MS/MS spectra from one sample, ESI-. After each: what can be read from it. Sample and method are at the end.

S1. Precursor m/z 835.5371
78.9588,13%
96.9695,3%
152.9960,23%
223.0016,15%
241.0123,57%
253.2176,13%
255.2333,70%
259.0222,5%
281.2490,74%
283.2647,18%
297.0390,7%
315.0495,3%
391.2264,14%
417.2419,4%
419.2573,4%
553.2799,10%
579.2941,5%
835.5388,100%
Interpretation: Head-group and chain ions give phosphatidylinositol: PI 16:0_18:1, C43H81O13P, [M-H]-.

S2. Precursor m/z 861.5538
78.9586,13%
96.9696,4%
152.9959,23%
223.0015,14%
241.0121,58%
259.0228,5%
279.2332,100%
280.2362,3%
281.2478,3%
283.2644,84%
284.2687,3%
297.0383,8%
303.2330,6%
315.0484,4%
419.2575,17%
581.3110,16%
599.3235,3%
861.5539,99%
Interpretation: Lipid: PI 18:0_18:2 (C45H83O13P, [M-H]-).

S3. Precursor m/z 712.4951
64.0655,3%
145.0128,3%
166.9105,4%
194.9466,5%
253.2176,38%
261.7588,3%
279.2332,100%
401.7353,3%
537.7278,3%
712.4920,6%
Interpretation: C39H71NO8P-; most likely C39H72NO8P as [M-H]-. No structure assigned. Class: Glycerophospholipids. Estimated probability 0.96.

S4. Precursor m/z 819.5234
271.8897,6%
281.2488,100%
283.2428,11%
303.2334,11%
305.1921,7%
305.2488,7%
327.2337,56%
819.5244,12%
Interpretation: C46H76O10P-; most likely C46H77O10P as [M-H]-. No structure assigned. Class: Glycerophospholipids. Estimated probability 0.98.

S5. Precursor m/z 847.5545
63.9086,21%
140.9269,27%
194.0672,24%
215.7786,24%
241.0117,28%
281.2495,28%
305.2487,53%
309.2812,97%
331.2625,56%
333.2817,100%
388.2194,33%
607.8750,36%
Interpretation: C48H80O10P-; most likely C48H81O10P as [M-H]-. No structure assigned. Class: Glycerophospholipids. Estimated probability 1.00.

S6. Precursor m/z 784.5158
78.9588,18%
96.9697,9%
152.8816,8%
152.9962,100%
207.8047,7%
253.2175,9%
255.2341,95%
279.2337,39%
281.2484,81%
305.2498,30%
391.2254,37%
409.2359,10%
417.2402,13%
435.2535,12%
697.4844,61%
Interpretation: Lipid: PS 36:3 (C42H76NO10P, [M-H]-).

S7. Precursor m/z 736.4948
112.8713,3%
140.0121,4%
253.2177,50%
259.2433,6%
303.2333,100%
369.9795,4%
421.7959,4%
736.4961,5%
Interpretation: phosphatidylethanolamine; PE 16:1_20:4; C41H72NO8P; [M-H]-. Chain lengths come from the fragments; sn-positions and double-bond positions are open.

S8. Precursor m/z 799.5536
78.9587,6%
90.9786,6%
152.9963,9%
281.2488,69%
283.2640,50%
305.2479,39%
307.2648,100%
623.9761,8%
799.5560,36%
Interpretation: Fragments are those of a phosphatidylglycerol (or its isomer BMP). Mass fits PG 38:3, C44H81O10P, as [M-H]-.

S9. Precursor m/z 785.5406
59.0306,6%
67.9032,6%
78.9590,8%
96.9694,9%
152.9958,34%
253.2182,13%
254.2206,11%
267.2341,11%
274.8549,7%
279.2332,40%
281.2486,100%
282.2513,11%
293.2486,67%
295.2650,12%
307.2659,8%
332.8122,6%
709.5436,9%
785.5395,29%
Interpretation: Lipid: PG 18:1_19:2 (C43H79O10P, [M-H]-).

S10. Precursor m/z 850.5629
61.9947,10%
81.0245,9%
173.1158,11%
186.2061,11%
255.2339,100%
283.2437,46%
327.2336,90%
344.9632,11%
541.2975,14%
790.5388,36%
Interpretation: Head-group and chain ions give phosphatidylcholine: PC 16:0_22:6, C46H80NO8P, [M+HCOO]-.

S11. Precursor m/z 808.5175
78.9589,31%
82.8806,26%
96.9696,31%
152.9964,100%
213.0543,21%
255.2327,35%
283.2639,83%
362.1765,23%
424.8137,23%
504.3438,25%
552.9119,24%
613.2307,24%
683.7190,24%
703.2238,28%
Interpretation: Lipid PS 38:5 (C44H76NO10P, [M-H]-); chains and positions are not fixed. Estimated probability 0.97.

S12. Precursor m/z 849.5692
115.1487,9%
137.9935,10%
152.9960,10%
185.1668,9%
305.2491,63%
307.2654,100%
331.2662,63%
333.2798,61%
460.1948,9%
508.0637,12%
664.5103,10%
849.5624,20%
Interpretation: [M-H]- of PG 42:6, C48H83O10P (rule-based lipid annotation).

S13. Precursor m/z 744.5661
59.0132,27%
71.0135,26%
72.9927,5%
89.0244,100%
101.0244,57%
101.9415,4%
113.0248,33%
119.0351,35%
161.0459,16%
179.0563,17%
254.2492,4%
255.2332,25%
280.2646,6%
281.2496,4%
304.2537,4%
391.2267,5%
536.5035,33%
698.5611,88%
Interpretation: Composition C41H78NO10-; not identified further. Estimated probability 1.00.

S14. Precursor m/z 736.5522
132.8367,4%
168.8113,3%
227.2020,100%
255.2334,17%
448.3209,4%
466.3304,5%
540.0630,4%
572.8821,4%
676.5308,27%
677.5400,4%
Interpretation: Composition C39H79NO9P-; not identified further. Class: Glycerophospholipids. Estimated probability 1.00.

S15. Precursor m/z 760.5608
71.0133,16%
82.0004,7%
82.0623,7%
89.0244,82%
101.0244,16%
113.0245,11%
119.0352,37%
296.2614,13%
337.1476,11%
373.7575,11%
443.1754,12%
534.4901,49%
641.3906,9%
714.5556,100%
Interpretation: Composition C41H78NO11-; not identified further. Class: Sphingolipids. Estimated probability 1.00.

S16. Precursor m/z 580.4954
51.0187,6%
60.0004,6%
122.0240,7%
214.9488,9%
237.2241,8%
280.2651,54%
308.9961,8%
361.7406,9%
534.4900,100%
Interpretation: Composition C35H66NO5-; not identified further. Estimated probability 1.00.

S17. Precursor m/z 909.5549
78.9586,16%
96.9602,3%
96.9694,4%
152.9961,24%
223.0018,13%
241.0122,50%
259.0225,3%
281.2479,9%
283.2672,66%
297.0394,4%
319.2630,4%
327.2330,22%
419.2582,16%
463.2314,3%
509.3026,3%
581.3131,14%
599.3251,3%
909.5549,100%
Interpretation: [M-H]- of C49H83O13P. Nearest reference: PI 40:6; the fit is partial. Class: phosphatidylinositol. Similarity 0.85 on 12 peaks.

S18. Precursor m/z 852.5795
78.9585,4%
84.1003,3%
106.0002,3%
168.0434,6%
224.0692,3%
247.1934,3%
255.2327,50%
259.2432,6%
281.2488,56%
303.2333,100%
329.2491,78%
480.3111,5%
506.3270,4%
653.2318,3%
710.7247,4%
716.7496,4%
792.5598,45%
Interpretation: phosphatidylcholine; PC 38:5; C46H82NO8P; [M+HCOO]-.

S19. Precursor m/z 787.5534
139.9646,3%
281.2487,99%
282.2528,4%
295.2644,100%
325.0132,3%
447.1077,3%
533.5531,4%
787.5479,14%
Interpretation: C43H80O10P-; most likely C43H81O10P as [M-H]-. No structure assigned. Class: Glycerophospholipids. Estimated probability 1.00.

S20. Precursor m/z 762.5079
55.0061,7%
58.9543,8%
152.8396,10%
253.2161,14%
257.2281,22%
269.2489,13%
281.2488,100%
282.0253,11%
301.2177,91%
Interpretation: C43H73NO8P-; most likely C43H74NO8P as [M-H]-. No structure assigned. Class: Glycerophospholipids. Estimated probability 0.96.

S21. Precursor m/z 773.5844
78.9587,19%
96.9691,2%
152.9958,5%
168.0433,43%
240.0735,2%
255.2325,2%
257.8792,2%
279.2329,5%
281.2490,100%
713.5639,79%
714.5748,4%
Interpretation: sphingomyelin; SM 36:2;O2; C41H81N2O6P; [M+HCOO]-.

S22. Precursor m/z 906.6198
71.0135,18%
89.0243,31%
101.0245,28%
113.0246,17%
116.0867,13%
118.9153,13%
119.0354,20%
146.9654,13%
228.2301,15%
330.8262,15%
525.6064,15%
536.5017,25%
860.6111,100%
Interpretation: C47H88NO15-; most likely C46H87NO13 as [M+HCOO]-. No structure assigned. Class: Sphingolipids. Estimated probability 0.92.

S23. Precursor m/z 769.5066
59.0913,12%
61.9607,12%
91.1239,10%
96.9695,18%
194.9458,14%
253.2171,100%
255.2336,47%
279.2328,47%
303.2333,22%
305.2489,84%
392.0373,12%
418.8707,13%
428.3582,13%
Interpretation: C42H74O10P-; most likely C42H75O10P as [M-H]-. No structure assigned. Class: Glycerophospholipids. Estimated probability 0.96.

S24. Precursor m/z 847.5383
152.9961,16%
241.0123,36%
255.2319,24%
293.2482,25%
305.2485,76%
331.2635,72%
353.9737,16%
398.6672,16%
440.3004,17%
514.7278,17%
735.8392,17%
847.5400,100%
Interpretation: phosphatidylinositol; PI 16:0_19:2; C44H81O13P; [M-H]-.

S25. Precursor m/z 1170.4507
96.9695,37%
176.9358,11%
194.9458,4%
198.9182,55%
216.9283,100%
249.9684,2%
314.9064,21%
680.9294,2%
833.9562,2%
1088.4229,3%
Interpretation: Unassigned.

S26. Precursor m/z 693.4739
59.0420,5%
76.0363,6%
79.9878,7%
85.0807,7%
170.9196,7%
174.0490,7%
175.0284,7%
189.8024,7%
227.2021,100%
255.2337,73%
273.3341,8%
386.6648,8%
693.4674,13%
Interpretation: Best ion formula, uncertain: C36H70O10P-.

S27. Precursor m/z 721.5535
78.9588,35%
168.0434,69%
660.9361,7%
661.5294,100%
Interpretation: Lipid SM 32:0;O2 (C37H77N2O6P, [M+HCOO]-); chains and positions are not fixed. Estimated probability 0.96.

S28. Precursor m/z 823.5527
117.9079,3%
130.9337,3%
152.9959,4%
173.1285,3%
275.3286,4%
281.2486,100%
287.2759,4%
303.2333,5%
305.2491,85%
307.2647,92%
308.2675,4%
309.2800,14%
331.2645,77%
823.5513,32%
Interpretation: [M-H]- of PG 40:5, C46H81O10P (rule-based lipid annotation).

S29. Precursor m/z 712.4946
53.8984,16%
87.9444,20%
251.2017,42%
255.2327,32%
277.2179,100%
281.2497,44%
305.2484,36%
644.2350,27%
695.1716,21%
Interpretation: C39H71NO8P-; most likely C39H72NO8P as [M-H]-. No structure assigned. Class: Glycerophospholipids. Estimated probability 0.97.

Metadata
Organism or sample type: Homo sapiens
Acquired on: Thermo Q Exactive Orbitrap
Material: LNCaP AI cells
Extract: butanol-methanol (1:1)
Method: negative polarity, reversed-phase C18
Strain: LNCaP AI
Run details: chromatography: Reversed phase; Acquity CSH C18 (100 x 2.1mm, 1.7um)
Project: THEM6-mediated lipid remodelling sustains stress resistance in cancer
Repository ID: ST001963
